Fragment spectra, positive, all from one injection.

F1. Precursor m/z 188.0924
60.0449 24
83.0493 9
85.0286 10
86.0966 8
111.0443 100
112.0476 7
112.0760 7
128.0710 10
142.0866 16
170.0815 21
Composition C8H14NO4+; not identified further. Estimated probability 0.99. Elutes at 0.5 min.

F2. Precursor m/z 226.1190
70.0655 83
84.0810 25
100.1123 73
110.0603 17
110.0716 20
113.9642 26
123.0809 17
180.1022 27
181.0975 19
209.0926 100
Main product ions: 209.0926 C10H13N2O3+, 70.0655 C4H8N+. Composition C10H16N3O3+; not identified further. Likely class: Carboxylic acids and derivatives. Estimated probability 1.00. Elutes at 0.5 min.

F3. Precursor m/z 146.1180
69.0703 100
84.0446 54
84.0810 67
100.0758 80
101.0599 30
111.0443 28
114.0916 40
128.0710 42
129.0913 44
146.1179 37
Fragment formulas: 100.0758 C5H10NO+, 69.0703 C5H9+. Composition C7H16NO2+; not identified further. Estimated probability 1.00. Elutes at 0.5 min.

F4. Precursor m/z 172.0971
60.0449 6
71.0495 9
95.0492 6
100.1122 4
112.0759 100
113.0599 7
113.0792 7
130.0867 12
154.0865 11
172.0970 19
Peaks explained: 154.0865 C8H12NO2+, 130.0867 C6H12NO2+, 112.0759 C6H10NO+. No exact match. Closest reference: pantothenic acid, CC(C)(CO)C(O)C(=O)NCCC(=O)O ([M+H-2H2O]+ 184.0968), shifted by -12.0000 (-C). Ion formula C8H14NO3+. Treat the relationship as a lead only. Elutes at 0.5 min.

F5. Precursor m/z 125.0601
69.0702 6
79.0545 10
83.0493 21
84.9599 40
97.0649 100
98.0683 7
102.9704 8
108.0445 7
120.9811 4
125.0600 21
Composition C7H9O2+; not identified further. Estimated probability 0.94. Elutes at 0.5 min.

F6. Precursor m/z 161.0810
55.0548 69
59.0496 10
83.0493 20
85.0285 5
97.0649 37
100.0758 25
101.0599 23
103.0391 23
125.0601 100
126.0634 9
Fragments: 125.0601 C7H9O2+, 103.0391 C4H7O3+, 97.0649 C6H9O+, 55.0548 C4H7+. C7H13O4+; most likely C7H12O4 as [M+H]+. No structure assigned. Estimated probability 0.99. Elutes at 0.5 min.

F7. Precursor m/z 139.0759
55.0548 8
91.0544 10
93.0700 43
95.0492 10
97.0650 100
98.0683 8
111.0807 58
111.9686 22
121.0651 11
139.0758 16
Composition C8H11O2+; not identified further. Estimated probability 0.93. Elutes at 0.6 min.

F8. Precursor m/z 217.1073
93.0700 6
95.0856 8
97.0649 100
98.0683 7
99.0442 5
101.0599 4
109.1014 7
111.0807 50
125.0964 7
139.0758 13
Composition C10H17O5+; not identified further. Estimated probability 1.00. Elutes at 0.6 min.

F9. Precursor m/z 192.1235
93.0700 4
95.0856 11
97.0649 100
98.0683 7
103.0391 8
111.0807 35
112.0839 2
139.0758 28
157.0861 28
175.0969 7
Peaks explained: 157.0861 C8H13O3+, 139.0758 C8H11O2+, 111.0807 C7H11O+, 103.0391 C4H7O3+, 97.0649 C6H9O+, 95.0856 C7H11+. C8H18NO4+; most likely C8H14O4 as [M+NH4]+. No structure assigned. Estimated probability 0.96. Elutes at 0.6 min.

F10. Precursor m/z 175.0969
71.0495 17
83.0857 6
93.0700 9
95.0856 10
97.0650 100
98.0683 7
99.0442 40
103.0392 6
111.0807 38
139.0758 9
C8H15O4+; most likely C8H14O4 as [M+H]+. No structure assigned. Estimated probability 0.83. Elutes at 0.6 min.

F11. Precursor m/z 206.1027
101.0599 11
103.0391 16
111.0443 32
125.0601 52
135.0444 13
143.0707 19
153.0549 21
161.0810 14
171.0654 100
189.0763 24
Peaks explained: 171.0654 C8H11O4+, 125.0601 C7H9O2+, 111.0443 C6H7O2+. C8H16NO5+; most likely C8H12O5 as [M+NH4]+. No structure assigned. Estimated probability 0.98. Elutes at 0.6 min.

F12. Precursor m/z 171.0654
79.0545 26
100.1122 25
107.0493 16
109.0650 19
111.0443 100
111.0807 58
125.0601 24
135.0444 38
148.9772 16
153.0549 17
Fragments: 135.0444 C8H7O2+, 111.0443 C6H7O2+, 79.0545 C6H7+. Composition C8H11O4+; not identified further. Estimated probability 1.00. May be an in-source fragment of F11. Elutes at 0.6 min.

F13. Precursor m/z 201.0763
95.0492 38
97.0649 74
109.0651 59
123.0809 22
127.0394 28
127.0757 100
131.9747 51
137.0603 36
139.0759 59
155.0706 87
Main product ions: 155.0706 C8H11O3+, 127.0757 C7H11O2+. Formula only (level 4): ion C9H13O5+; adduct uncertain. Elutes at 0.7 min.

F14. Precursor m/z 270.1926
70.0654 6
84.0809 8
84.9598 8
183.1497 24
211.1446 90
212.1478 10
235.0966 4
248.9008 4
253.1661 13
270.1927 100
C12H24N5O2+; most likely C12H23N5O2 as [M+H]+. No structure assigned. Likely class: Carboxylic acids and derivatives. Estimated probability 0.93. Elutes at 0.7 min.
Ranked candidates for C12H23N5O2 [M+H]+: 0.36 cyclo(L-Leu-Arg), CC(C)CC1NC(=O)C(CCCNC(=N)N)NC1=O; 0.08 CCC(C)C1NC(=O)C(CCCNC(=N)N)NC1=O (in silico); 0.56 other

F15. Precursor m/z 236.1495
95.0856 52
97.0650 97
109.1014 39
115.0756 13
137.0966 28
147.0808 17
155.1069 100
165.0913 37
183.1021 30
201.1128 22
Peaks explained: 155.1069 C9H15O2+, 109.1014 C8H13+, 97.0650 C6H9O+, 95.0856 C7H11+. C10H22NO5+; most likely C10H18O5 as [M+NH4]+. No structure assigned. Estimated probability 0.99. Elutes at 0.9 min.

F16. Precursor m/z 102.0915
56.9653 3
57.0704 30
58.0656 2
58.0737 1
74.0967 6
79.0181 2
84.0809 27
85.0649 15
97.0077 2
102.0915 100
Composition C5H12NO+; not identified further. Estimated probability 1.00. Elutes at 0.9 min.

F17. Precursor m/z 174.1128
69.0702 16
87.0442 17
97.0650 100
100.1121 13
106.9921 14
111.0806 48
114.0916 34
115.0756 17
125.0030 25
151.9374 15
Fragment formulas: 114.0916 C6H12NO+, 111.0806 C7H11O+, 97.0650 C6H9O+. Composition C8H16NO3+; not identified further. Estimated probability 0.99. Elutes at 1.0 min.

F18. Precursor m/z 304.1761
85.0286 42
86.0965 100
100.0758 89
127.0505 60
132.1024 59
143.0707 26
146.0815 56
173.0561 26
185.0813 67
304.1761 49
Lipid: CAR 7:1;O2 (C14H25NO6, [M+H]+). Elutes at 1.1 min.

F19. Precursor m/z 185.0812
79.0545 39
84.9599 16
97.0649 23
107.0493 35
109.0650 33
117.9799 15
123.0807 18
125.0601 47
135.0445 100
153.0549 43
Fragments: 153.0549 C8H9O3+, 135.0445 C8H7O2+, 125.0601 C7H9O2+, 79.0545 C6H7+. Composition C9H13O4+; not identified further. Estimated probability 0.99. Elutes at 1.1 min.

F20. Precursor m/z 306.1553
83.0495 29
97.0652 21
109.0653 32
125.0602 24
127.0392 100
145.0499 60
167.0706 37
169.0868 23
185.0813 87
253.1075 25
Peaks explained: 185.0813 C9H13O4+, 167.0706 C9H11O3+, 145.0499 C6H9O4+, 127.0392 C6H7O3+, 109.0653 C7H9O+, 83.0495 C5H7O+. C13H24NO7+; most likely C13H20O7 as [M+NH4]+. No structure assigned. Estimated probability 0.92. Elutes at 1.2 min.

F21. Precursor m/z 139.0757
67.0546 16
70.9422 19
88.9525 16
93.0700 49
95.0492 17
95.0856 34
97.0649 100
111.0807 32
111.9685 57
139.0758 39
Main product ions: 97.0649 C6H9O+, 95.0856 C7H11+, 93.0700 C7H9+. Composition C8H11O2+; not identified further. Estimated probability 0.93. Elutes at 1.3 min.

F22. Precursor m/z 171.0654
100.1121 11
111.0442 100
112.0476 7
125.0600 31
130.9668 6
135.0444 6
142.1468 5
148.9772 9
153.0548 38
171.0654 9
C8H11O4+; most likely C8H10O4 as [M+H]+. No structure assigned. Estimated probability 0.98. Elutes at 1.5 min.

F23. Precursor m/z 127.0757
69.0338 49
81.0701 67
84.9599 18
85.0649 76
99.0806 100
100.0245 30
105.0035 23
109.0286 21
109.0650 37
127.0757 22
Composition C7H11O2+; not identified further. Estimated probability 1.00. Elutes at 1.7 min.

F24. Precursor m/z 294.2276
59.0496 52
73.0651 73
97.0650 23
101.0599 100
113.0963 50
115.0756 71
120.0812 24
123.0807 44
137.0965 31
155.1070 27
Composition C14H32NO5+; not identified further. Estimated probability 0.96. Elutes at 1.8 min.

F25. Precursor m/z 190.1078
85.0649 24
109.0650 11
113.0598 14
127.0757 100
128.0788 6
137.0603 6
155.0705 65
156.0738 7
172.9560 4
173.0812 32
Peaks explained: 155.0705 C8H11O3+, 127.0757 C7H11O2+. C8H16NO4+; most likely C8H12O4 as [M+NH4]+. No structure assigned. Estimated probability 0.97. Elutes at 1.8 min.
Ranked candidates for C8H12O4 [M+NH4]+: 0.11 CC1(CCC(=O)O)CCC(=O)O1 (in silico); 0.08 2-(7-oxooxepan-2-yl)acetic acid, O=C(O)CC1CCCCC(=O)O1; 0.04 CC1(C)OC(=O)CC1CC(=O)O; 0.04 2-(3,3-dimethyl-5-oxooxolan-2-yl)acetic acid, CC1(C)CC(=O)OC1CC(=O)O; 0.73 other

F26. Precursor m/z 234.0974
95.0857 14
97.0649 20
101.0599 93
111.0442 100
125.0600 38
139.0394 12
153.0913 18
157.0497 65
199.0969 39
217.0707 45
C9H16NO6+; most likely C9H12O6 as [M+NH4]+. No structure assigned. Estimated probability 0.98. Elutes at 1.8 min.

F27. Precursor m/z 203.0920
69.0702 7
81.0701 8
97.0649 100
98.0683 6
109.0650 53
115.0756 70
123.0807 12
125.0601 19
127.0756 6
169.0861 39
Tentative composition C9H15O5+. This ion alone may not settle the call. Estimated probability 0.78. Elutes at 1.9 min.

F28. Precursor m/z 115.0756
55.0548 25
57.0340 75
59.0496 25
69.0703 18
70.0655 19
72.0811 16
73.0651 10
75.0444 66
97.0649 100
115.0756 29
Peaks explained: 97.0649 C6H9O+, 75.0444 C3H7O2+, 57.0340 C3H5O+. Level 4: C6H11O2+. May be an in-source fragment of F27. Elutes at 1.9 min.

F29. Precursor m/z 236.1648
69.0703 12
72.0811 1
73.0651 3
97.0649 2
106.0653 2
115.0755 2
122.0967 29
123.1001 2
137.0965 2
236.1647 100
Composition C14H22NO2+; not identified further. Estimated probability 1.00. Elutes at 2.0 min.
Ranked candidates for C14H22NO2 [M]+: 0.13 6-(2,4,6-trimethylpyridin-1-ium-1-yl)hexanoic acid, Cc1cc(C)[n+](CCCCCC(=O)O)c(C)c1; 0.06 CCc1ccc(C)[n+](CCCCCC(=O)O)c1 (in silico); 0.81 other

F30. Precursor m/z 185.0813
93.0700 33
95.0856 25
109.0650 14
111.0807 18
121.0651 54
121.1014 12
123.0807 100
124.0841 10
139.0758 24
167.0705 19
Assigned ions: 121.0651 C8H9O+, 93.0700 C7H9+. Composition C9H13O4+; not identified further. Estimated probability 1.00. Elutes at 2.0 min.

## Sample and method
Organism or sample type: Mus musculus
Instrument: Q Exactive
Preparation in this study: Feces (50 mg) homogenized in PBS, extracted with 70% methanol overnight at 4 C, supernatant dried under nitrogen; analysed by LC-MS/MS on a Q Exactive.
Sample: material: feces; treatment: mono-colonized with Bacteroides dorei
Title: Mono-Colonized GF Reporter Mice
